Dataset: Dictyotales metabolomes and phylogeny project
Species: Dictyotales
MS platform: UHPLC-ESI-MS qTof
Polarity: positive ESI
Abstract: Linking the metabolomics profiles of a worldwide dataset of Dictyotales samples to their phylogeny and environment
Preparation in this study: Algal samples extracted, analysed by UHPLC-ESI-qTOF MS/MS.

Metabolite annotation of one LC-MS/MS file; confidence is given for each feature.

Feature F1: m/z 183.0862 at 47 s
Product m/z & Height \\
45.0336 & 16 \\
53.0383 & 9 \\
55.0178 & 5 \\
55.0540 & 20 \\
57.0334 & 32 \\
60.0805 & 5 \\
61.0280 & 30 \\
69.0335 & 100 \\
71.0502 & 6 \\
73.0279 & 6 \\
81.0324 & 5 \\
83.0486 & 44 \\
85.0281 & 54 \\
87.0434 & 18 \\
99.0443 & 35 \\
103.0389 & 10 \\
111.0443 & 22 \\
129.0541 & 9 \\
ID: [M+H]+ of C6H14O6. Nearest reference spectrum Mannitol, C(O)C(O)C(O)C(O)C(O)CO; the fit is partial, so an isomer is as likely.
Peak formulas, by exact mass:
  129.0541 C6H9O3+
  111.0443 C6H7O2+
  103.0389 C4H7O3+
  99.0443 C5H7O2+
  87.0434 C4H7O2+
  85.0281 C4H5O2+
  83.0486 C5H7O+
  73.0279 C3H5O2+
  69.0335 C4H5O+
  61.0280 C2H5O2+
  57.0334 C3H5O+
  55.0540 C4H7+
  55.0178 C3H3O+
  53.0383 C4H5+

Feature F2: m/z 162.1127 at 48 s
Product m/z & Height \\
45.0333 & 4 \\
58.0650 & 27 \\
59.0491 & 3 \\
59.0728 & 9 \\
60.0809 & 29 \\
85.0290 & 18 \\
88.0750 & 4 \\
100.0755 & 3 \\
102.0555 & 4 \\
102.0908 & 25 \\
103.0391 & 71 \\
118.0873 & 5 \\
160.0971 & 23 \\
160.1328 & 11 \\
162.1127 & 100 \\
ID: Composition C7H16NO3+; not identified further. Likely class: Organonitrogen compounds.
Peak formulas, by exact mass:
  162.1127 precursor
  118.0873 C5H12NO2+
  103.0391 C4H7O3+
  102.0908 C5H12NO+
  102.0555 C4H8NO2+
  100.0755 C5H10NO+
  88.0750 C4H10NO+
  85.0290 C4H5O2+
  60.0809 C3H10N+
  59.0491 C3H7O+
  58.0650 C3H8N+
  45.0333 C2H5O+

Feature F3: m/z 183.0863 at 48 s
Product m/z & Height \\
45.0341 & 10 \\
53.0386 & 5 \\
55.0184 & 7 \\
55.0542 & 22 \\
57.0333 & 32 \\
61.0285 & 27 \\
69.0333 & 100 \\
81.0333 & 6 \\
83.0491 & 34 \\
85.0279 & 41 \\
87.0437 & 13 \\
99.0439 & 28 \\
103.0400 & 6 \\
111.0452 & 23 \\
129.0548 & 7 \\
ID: Level 3: C6H14O6 | [M+H]+ | Mannitol or isomer | OCC(O)C(O)C(O)C(O)CO.
Peak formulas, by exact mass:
  129.0548 C6H9O3+
  103.0400 C4H7O3+
  99.0439 C5H7O2+
  87.0437 C4H7O2+
  85.0279 C4H5O2+
  83.0491 C5H7O+
  81.0333 C5H5O+
  69.0333 C4H5O+
  61.0285 C2H5O2+
  57.0333 C3H5O+
  55.0542 C4H7+
  55.0184 C3H3O+
  53.0386 C4H5+

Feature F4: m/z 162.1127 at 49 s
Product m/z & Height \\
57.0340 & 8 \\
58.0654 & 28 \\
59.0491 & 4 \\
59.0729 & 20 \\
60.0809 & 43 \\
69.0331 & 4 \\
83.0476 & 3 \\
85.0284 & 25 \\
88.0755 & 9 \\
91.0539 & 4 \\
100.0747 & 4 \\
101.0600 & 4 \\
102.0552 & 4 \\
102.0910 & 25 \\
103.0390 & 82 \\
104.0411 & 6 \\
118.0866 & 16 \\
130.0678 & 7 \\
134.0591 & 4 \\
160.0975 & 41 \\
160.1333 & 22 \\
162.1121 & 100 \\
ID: Tentative: Carnitine (C7H15NO3, [M+H]+), C[N+](C)(C)CC(O)CC(=O)[O-], or a close isomer.
Peak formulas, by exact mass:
  162.1121 precursor
  103.0390 C4H7O3+
  102.0910 C5H12NO+
  85.0284 C4H5O2+
  60.0809 C3H10N+
  58.0654 C3H8N+
  57.0340 C3H5O+

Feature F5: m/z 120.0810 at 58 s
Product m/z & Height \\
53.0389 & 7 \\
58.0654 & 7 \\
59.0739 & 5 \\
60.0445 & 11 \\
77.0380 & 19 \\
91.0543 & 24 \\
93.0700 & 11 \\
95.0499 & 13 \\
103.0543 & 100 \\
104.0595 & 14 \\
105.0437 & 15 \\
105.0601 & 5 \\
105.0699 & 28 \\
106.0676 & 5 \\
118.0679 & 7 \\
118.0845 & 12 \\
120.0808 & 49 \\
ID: Composition C8H10N+; not identified further.
Peak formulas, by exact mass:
  120.0808 precursor
  103.0543 C8H7+
  93.0700 C7H9+
  91.0543 C7H7+
  77.0380 C6H5+
  53.0389 C4H5+

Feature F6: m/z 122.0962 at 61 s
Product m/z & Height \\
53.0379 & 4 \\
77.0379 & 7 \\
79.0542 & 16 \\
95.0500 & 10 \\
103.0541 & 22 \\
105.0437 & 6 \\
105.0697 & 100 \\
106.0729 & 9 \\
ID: Phenethylamine, C8H11N, [M+H]+, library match (level 2). SMILES NCCc1ccccc1.
Peak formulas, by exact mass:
  105.0697 C8H9+
  79.0542 C6H7+
  77.0379 C6H5+ phenyl
  53.0379 C4H5+

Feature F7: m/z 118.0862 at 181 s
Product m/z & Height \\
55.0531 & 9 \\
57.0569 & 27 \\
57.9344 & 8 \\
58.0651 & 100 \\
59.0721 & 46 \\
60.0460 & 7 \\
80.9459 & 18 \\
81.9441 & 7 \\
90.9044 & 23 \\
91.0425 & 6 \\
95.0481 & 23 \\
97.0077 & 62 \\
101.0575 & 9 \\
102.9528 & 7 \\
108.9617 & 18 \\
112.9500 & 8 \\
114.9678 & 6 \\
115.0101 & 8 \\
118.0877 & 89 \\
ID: Composition C5H12NO2+; not identified further.
Peak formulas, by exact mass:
  118.0877 precursor
  58.0651 C3H8N+

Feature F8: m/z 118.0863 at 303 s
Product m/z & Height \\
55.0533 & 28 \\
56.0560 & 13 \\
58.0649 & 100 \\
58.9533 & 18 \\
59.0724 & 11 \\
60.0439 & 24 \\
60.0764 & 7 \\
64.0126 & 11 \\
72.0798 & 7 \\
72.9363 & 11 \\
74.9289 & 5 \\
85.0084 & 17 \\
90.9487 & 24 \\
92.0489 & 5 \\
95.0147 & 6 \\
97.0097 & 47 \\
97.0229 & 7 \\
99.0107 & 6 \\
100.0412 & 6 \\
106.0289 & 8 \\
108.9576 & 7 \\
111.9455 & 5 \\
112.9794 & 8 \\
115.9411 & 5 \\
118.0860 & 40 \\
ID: Composition C5H12NO2+; not identified further.
Peak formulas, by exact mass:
  118.0860 precursor
  60.0439 C2H6NO+
  58.0649 C3H8N+
  55.0533 C4H7+

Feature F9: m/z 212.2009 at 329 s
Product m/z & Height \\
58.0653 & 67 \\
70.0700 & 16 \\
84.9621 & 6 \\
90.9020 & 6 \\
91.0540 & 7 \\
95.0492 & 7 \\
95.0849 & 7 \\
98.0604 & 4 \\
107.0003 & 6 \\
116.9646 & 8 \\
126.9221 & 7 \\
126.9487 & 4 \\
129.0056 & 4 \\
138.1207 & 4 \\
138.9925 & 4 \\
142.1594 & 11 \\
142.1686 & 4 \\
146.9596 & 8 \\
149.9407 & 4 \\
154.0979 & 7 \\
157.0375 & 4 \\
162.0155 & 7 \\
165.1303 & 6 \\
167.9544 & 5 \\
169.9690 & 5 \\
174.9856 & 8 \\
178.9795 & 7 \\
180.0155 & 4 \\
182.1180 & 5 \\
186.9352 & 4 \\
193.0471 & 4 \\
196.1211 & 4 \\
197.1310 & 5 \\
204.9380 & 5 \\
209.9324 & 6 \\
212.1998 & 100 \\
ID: Composition C13H26NO+; not identified further.
Peak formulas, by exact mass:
  212.1998 precursor
  142.1594 C9H20N+
  98.0604 C5H8NO+
  95.0849 C7H11+
  95.0492 C6H7O+
  91.0540 C7H7+
  58.0653 C3H8N+

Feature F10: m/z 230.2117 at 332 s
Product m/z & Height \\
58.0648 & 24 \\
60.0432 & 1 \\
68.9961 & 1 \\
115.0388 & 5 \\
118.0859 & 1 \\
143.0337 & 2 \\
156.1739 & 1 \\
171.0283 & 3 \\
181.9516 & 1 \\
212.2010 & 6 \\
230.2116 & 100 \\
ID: Composition C13H28NO2+; not identified further.
Peak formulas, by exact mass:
  230.2116 precursor
  212.2010 C13H26NO+
  156.1739 C10H22N+
  118.0859 C5H12NO2+
  58.0648 C3H8N+

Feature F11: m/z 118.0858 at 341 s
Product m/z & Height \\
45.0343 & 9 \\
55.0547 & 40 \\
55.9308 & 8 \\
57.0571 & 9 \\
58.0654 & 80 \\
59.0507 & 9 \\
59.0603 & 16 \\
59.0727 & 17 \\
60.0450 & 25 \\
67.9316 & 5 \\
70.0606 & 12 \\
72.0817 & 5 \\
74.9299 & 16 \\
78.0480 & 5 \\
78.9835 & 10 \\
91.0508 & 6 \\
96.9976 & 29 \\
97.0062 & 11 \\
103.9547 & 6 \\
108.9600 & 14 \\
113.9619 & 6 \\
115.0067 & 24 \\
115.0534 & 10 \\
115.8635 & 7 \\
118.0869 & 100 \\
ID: Composition C5H12NO2+; not identified further.
Peak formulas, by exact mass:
  118.0869 precursor
  72.0817 C4H10N+
  60.0450 C2H6NO+
  58.0654 C3H8N+
  55.0547 C4H7+
  45.0343 C2H5O+

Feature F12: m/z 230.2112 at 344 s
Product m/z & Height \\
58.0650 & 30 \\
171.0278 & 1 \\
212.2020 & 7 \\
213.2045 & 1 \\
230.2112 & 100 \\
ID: Composition C13H28NO2+; not identified further.
Peak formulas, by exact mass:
  230.2112 precursor
  212.2020 C13H26NO+
  58.0650 C3H8N+
